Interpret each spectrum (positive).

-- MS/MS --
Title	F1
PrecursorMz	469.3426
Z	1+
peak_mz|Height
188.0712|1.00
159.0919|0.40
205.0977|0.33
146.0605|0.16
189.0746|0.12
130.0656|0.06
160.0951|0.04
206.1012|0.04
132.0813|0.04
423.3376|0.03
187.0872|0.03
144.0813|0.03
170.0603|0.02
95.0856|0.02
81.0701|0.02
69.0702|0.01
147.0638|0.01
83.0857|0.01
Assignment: Composition C29H45N2O3+; not identified further. Likely class: Carboxylic acids and derivatives. (p = 1.00). It comes off at 5.6 min.
Peak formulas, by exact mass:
- 130.0656 C9H8N+
- 146.0605 C9H8NO+
- 159.0919 C10H11N2+
- 188.0712 C11H10NO2+
- 205.0977 C11H13N2O2+

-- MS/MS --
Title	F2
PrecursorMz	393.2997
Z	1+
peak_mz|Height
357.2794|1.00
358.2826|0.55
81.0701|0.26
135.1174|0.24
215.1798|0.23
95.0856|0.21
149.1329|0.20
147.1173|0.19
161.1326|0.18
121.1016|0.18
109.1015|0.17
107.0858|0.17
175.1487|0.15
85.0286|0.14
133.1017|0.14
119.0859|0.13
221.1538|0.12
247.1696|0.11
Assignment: Neutral formula C24H40O4 ([M+H]+); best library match ChenoDeoxyCholic acid, SMILES C1CC(C(C)CCC(=O)O)C2(C)CCC3C(C(O)CC4CC(O)CCC43C)C12. The isomer CC(CCC(=O)O)C1CCC2C3CCC4C(O)C(O)CCC4(C)C3CCC12C fits about as well. It comes off at 4.9 min.
Peak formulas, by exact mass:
- 81.0701 C6H9+
- 95.0856 C7H11+
- 107.0858 C8H11+
- 109.1015 C8H13+
- 119.0859 C9H11+
- 121.1016 C9H13+
- 133.1017 C10H13+
- 135.1174 C10H15+
- 147.1173 C11H15+
- 149.1329 C11H17+
- 161.1326 C12H17+
- 175.1487 C13H19+
- 215.1798 C16H23+ (loss of C8H18O4)
- 221.1538 C14H21O2+ (loss of C10H20O2)
- 247.1696 C16H23O2+ (loss of C8H18O2)
- 357.2794 C24H37O2+ (loss of 2 H2O)

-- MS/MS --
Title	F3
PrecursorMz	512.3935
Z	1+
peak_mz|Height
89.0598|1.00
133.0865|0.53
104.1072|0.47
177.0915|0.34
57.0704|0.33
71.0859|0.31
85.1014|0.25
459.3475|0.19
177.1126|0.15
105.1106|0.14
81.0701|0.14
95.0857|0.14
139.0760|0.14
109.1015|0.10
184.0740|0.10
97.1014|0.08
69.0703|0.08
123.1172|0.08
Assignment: Composition C29H54NO6+; not identified further. (p = 0.96). It comes off at 5.4 min.
Peak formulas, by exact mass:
- 57.0704 C4H9+
- 69.0703 C5H9+
- 71.0859 C5H11+
- 81.0701 C6H9+
- 85.1014 C6H13+
- 95.0857 C7H11+
- 97.1014 C7H13+
- 109.1015 C8H13+
- 123.1172 C9H15+
- 139.0760 C8H11O2+
- 177.0915 C11H13O2+
- 459.3475 C29H47O4+ (loss of 2 H2O + NH3)

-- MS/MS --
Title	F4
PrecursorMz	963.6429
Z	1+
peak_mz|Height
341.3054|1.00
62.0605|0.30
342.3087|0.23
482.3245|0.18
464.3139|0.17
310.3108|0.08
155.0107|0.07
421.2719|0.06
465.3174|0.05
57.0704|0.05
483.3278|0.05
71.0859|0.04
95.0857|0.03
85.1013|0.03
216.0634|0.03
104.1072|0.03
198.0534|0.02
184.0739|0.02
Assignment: Composition C46H97N2O14P2+; not identified further. Likely class: Glycerophospholipids. (p = 0.96). It comes off at 5.3 min.
Peak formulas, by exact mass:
- 57.0704 C4H9+
- 62.0605 C2H8NO+
- 71.0859 C5H11+
- 155.0107 C3H8O5P+
- 310.3108 C20H40NO+
- 341.3054 C21H41O3+
- 464.3139 C23H47NO6P+
- 482.3245 C23H49NO7P+

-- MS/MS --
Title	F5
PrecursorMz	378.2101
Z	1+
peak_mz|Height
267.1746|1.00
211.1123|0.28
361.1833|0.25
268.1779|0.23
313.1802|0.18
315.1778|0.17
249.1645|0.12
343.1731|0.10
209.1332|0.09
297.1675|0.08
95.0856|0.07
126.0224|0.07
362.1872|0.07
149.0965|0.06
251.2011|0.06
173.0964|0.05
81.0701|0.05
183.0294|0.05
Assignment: C21H32NO3S+; most likely C21H28O3S as [M+NH4]+. No structure assigned. (p = 0.70). It comes off at 4.2 min.
Peak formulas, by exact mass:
- 81.0701 C6H9+
- 95.0856 C7H11+
- 149.0965 C10H13O+
- 173.0964 C12H13O+
- 209.1332 C16H17+ (loss of C5H15NO3S)
- 211.1123 C15H15O+ (loss of C6H17NO2S)
- 249.1645 C19H21+ (loss of C2H11NO3S)
- 251.2011 C16H27O2+ (loss of C5H5NOS)
- 267.1746 C19H23O+ (loss of C2H9NO2S)
- 297.1675 C20H25S+ (loss of CH7NO3)
- 313.1802 C20H25O3+ (loss of CH7NS)
- 315.1778 C20H27OS+ (loss of CH5NO2)
- 343.1731 C21H27O2S+ (loss of H2O + NH3)
- 361.1833 C21H29O3S+ (loss of NH3)

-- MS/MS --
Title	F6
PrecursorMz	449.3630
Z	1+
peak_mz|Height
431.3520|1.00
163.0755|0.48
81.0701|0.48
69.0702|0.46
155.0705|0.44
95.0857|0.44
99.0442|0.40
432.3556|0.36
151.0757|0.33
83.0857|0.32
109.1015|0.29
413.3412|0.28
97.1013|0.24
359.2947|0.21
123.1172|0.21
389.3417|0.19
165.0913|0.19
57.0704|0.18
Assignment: The ion is best explained as C28H49O4+. It comes off at 5.6 min.
Peak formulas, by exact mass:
- 57.0704 C4H9+
- 69.0702 C5H9+
- 81.0701 C6H9+
- 83.0857 C6H11+
- 95.0857 C7H11+
- 97.1013 C7H13+
- 99.0442 C5H7O2+
- 109.1015 C8H13+
- 123.1172 C9H15+
- 151.0757 C9H11O2+
- 155.0705 C8H11O3+
- 163.0755 C10H11O2+
- 165.0913 C10H13O2+
- 359.2947 C24H39O2+ (loss of C4H10O2)
- 389.3417 C26H45O2+ (loss of C2H4O2)
- 413.3412 C28H45O2+ (loss of 2 H2O)
- 431.3520 C28H47O3+ (loss of H2O)

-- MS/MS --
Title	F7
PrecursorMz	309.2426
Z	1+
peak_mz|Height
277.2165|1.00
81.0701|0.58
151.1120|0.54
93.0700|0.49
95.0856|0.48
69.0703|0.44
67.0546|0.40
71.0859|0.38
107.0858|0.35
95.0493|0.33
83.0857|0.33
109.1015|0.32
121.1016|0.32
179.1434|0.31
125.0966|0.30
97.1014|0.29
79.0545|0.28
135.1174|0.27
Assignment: Composition C19H33O3+; not identified further. (p = 1.00). It comes off at 5.6 min.
Peak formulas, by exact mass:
- 67.0546 C5H7+
- 69.0703 C5H9+
- 71.0859 C5H11+
- 79.0545 C6H7+
- 81.0701 C6H9+
- 83.0857 C6H11+
- 93.0700 C7H9+
- 95.0493 C6H7O+
- 95.0856 C7H11+
- 97.1014 C7H13+
- 107.0858 C8H11+
- 109.1015 C8H13+
- 121.1016 C9H13+ (loss of C10H20O3)
- 125.0966 C8H13O+ (loss of C11H20O2)
- 135.1174 C10H15+ (loss of C9H18O3)
- 151.1120 C10H15O+ (loss of C9H18O2)
- 179.1434 C12H19O+ (loss of C7H14O2)
- 277.2165 C18H29O2+ (loss of CH4O)

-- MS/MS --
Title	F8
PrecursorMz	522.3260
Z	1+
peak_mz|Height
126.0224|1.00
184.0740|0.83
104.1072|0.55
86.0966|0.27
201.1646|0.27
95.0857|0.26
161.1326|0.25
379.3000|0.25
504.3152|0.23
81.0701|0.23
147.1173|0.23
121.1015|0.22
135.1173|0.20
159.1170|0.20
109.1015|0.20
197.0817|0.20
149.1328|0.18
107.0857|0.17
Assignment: Level 4: C29H48NO5S+. It comes off at 4.4 min.
Peak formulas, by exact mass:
- 81.0701 C6H9+
- 86.0966 C5H12N+
- 95.0857 C7H11+
- 104.1072 C5H14NO+
- 107.0857 C8H11+
- 109.1015 C8H13+
- 121.1015 C9H13+
- 126.0224 C2H8NO3S+
- 135.1173 C10H15+
- 147.1173 C11H15+
- 149.1328 C11H17+
- 159.1170 C12H15+
- 161.1326 C12H17+
- 184.0740 C9H12O4+•
- 197.0817 C10H13O4+
- 201.1646 C15H21+
- 379.3000 C27H39O+ (loss of C2H9NO4S)
- 504.3152 C29H46NO4S+ (loss of H2O)

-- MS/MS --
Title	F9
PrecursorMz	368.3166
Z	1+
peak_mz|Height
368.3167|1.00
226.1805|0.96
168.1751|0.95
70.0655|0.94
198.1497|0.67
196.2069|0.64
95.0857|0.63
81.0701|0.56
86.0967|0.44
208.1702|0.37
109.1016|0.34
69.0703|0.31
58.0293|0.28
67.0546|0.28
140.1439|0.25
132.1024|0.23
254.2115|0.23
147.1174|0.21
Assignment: Tentative composition C22H42NO3+. (p = 0.89). It comes off at 6.0 min.
Peak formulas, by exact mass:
- 58.0293 C2H4NO+
- 67.0546 C5H7+
- 69.0703 C5H9+
- 70.0655 C4H8N+
- 81.0701 C6H9+
- 86.0967 C5H12N+
- 95.0857 C7H11+
- 109.1016 C8H13+
- 132.1024 C6H14NO2+
- 140.1439 C9H18N+
- 147.1174 C11H15+
- 168.1751 C11H22N+
- 196.2069 C13H26N+ (loss of C9H16O3)
- 198.1497 C11H20NO2+ (loss of C11H22O)
- 208.1702 C13H22NO+ (loss of C9H20O2)
- 226.1805 C13H24NO2+ (loss of C9H18O)
- 254.2115 C15H28NO2+ (loss of C7H14O)
- 368.3167 precursor

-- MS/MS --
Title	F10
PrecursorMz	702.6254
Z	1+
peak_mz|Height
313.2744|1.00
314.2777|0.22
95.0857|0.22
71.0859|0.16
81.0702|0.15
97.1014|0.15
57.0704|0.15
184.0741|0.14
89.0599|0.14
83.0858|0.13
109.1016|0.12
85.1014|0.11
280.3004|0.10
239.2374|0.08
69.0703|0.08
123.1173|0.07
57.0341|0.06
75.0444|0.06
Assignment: Tentative composition C41H84NO7+. (p = 0.72). It comes off at 6.1 min.
Peak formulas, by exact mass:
- 57.0341 C3H5O+
- 57.0704 C4H9+
- 69.0703 C5H9+
- 71.0859 C5H11+
- 75.0444 C3H7O2+
- 81.0702 C6H9+
- 83.0858 C6H11+
- 85.1014 C6H13+
- 95.0857 C7H11+
- 97.1014 C7H13+
- 109.1016 C8H13+
- 123.1173 C9H15+
- 184.0741 C9H12O4+•
- 239.2374 C16H31O+
- 280.3004 C19H38N+
- 313.2744 C19H37O3+

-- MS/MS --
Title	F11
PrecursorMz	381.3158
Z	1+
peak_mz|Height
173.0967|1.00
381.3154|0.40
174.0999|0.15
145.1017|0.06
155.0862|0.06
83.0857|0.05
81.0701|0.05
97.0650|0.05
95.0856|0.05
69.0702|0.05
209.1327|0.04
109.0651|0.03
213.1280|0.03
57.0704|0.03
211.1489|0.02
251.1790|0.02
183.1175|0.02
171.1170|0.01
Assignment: Tentative composition C27H41O+. (p = 0.60). It comes off at 6.4 min.
Peak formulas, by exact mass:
- 69.0702 C5H9+
- 81.0701 C6H9+
- 83.0857 C6H11+
- 95.0856 C7H11+
- 97.0650 C6H9O+
- 145.1017 C11H13+
- 155.0862 C12H11+
- 173.0967 C12H13O+
- 209.1327 C16H17+ (loss of C11H24O)
- 381.3154 precursor

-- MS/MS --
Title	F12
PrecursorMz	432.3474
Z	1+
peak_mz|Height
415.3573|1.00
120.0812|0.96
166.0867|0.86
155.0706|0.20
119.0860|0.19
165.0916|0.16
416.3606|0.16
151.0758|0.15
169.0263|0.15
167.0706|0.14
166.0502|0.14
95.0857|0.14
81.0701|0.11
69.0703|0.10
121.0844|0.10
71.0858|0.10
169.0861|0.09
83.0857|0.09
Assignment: Level 2: C27H45NO3 | [M+H]+ | CCCCCCCCCCCCCCCCCC(=O)NC(Cc1ccccc1)C(=O)O Chain, branch and double-bond positions are not determined. It comes off at 5.9 min.
Peak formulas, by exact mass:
- 69.0703 C5H9+
- 71.0858 C5H11+
- 81.0701 C6H9+
- 83.0857 C6H11+
- 95.0857 C7H11+
- 119.0860 C9H11+
- 120.0812 C8H10N+
- 151.0758 C9H11O2+
- 155.0706 C8H11O3+
- 165.0916 C10H13O2+
- 166.0867 C9H12NO2+
- 167.0706 C9H11O3+
- 169.0861 C9H13O3+

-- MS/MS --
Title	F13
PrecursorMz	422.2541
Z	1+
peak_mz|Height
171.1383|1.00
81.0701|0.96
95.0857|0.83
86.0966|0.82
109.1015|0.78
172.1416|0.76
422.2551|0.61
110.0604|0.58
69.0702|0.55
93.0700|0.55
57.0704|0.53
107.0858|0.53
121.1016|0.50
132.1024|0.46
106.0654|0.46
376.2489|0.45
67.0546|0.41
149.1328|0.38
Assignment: Composition C23H36NO6+; not identified further. (p = 0.93). It comes off at 5.6 min.
Peak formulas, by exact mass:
- 57.0704 C4H9+
- 67.0546 C5H7+
- 69.0702 C5H9+
- 81.0701 C6H9+
- 86.0966 C5H12N+
- 93.0700 C7H9+
- 95.0857 C7H11+
- 106.0654 C7H8N+
- 107.0858 C8H11+
- 109.1015 C8H13+
- 110.0604 C6H8NO+
- 121.1016 C9H13+
- 132.1024 C6H14NO2+
- 149.1328 C11H17+
- 171.1383 C10H19O2+
- 376.2489 C22H34NO4+ (loss of CH2O2)
- 422.2551 precursor

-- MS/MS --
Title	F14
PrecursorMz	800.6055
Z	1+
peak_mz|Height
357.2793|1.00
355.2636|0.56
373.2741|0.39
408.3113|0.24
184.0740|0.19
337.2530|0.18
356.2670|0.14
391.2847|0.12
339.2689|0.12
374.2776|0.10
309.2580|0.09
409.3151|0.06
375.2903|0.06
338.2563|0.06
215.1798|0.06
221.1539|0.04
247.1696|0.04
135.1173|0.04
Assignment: Unknown. It comes off at 5.0 min.

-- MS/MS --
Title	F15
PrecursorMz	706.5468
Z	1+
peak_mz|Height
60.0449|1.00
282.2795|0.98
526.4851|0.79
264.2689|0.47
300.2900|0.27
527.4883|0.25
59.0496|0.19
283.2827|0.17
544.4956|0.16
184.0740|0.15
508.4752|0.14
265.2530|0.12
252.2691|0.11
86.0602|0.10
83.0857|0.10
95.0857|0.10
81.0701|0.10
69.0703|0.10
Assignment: C38H76NO10+; most likely C38H75NO10 as [M+H]+. No structure assigned. (p = 0.99). It comes off at 6.0 min.
Peak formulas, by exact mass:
- 59.0496 C3H7O+
- 60.0449 C2H6NO+
- 69.0703 C5H9+
- 81.0701 C6H9+
- 83.0857 C6H11+
- 86.0602 C4H8NO+
- 95.0857 C7H11+
- 184.0740 C9H12O4+•
- 252.2691 C17H34N+
- 264.2689 C18H34N+
- 265.2530 C18H33O+
- 282.2795 C18H36NO+
- 300.2900 C18H38NO2+
- 508.4752 C32H62NO3+ (loss of C6H14O7)
- 526.4851 C32H64NO4+ (loss of C6H12O6)
- 544.4956 C32H66NO5+ (loss of C6H10O5)

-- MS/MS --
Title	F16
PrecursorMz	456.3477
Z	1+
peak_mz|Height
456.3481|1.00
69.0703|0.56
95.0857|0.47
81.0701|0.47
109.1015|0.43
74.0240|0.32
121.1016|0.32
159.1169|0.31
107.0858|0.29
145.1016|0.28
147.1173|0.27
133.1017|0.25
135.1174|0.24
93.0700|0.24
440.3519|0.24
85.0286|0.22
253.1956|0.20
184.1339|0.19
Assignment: Composition C29H46NO3+; not identified further. Likely class: Steroids and steroid derivatives. (p = 0.97). It comes off at 6.6 min.
Peak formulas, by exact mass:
- 69.0703 C5H9+
- 74.0240 C2H4NO2+
- 81.0701 C6H9+
- 85.0286 C4H5O2+
- 93.0700 C7H9+
- 95.0857 C7H11+
- 107.0858 C8H11+
- 109.1015 C8H13+
- 121.1016 C9H13+
- 133.1017 C10H13+
- 135.1174 C10H15+
- 145.1016 C11H13+
- 147.1173 C11H15+
- 159.1169 C12H15+
- 184.1339 C10H18NO2+
- 253.1956 C19H25+
- 456.3481 precursor

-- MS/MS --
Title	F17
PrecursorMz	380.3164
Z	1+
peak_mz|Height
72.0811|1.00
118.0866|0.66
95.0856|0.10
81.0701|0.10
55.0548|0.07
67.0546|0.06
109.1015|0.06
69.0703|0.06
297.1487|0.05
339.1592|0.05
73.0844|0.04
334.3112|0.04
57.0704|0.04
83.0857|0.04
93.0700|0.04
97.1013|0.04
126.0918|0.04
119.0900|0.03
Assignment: C23H42NO3+; most likely C23H41NO3 as [M+H]+. No structure assigned. Likely class: Carboxylic acids and derivatives. (p = 0.95). It comes off at 5.6 min.
Peak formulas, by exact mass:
- 55.0548 C4H7+
- 67.0546 C5H7+
- 69.0703 C5H9+
- 72.0811 C4H10N+
- 81.0701 C6H9+
- 95.0856 C7H11+
- 109.1015 C8H13+
- 118.0866 C5H12NO2+
- 334.3112 C22H40NO+ (loss of CH2O2)

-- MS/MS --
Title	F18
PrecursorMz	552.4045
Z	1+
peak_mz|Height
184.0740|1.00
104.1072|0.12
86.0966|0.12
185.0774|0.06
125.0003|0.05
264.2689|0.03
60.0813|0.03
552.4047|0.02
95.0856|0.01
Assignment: Fragments are those of a lysophosphatidylcholine. Mass fits LPC 20:0, C28H58NO7P, as [M+H]+. It comes off at 5.6 min.
Peak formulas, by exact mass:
- 86.0966 C5H12N+
- 104.1072 C5H14NO+
- 125.0003 C2H6O4P+
- 184.0740 C5H15NO4P+
- 552.4047 precursor

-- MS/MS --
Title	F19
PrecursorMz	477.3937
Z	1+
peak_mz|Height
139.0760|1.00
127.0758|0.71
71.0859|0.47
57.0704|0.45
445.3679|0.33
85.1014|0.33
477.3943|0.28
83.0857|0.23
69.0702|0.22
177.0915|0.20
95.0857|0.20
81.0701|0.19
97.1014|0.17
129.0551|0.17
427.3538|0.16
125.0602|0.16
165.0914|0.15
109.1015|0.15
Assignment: Composition C30H53O4+; not identified further. (p = 0.98). It comes off at 6.0 min.
Peak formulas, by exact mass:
- 57.0704 C4H9+
- 69.0702 C5H9+
- 71.0859 C5H11+
- 81.0701 C6H9+
- 83.0857 C6H11+
- 85.1014 C6H13+
- 95.0857 C7H11+
- 97.1014 C7H13+
- 109.1015 C8H13+
- 125.0602 C7H9O2+
- 127.0758 C7H11O2+
- 129.0551 C6H9O3+
- 139.0760 C8H11O2+
- 165.0914 C10H13O2+
- 177.0915 C11H13O2+
- 445.3679 C29H49O3+ (loss of CH4O)
- 477.3943 precursor

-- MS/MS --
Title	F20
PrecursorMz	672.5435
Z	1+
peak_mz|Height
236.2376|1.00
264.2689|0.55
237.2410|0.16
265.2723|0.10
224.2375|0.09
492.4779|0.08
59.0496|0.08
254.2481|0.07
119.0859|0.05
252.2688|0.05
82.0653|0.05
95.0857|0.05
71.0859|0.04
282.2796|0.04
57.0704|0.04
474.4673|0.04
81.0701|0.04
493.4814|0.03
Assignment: hexosylceramide; HexCer 32:1;O2; C38H73NO8; [M+H]+. It comes off at 6.2 min.
Peak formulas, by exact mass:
- 59.0496 C3H7O+
- 71.0859 C5H11+
- 82.0653 C5H8N+
- 95.0857 C7H11+
- 119.0859 C9H11+
- 224.2375 C15H30N+
- 236.2376 C16H30N+
- 252.2688 C17H34N+
- 254.2481 C16H32NO+
- 264.2689 C18H34N+
- 282.2796 C18H36NO+
- 492.4779 C32H62NO2+ (loss of C6H12O6)

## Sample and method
Species: Mus musculus
Acquired on: Q-Exactive
Genotype: Apoe knockout
Material: feces
Dataset: ApoEKO IHC mousegut
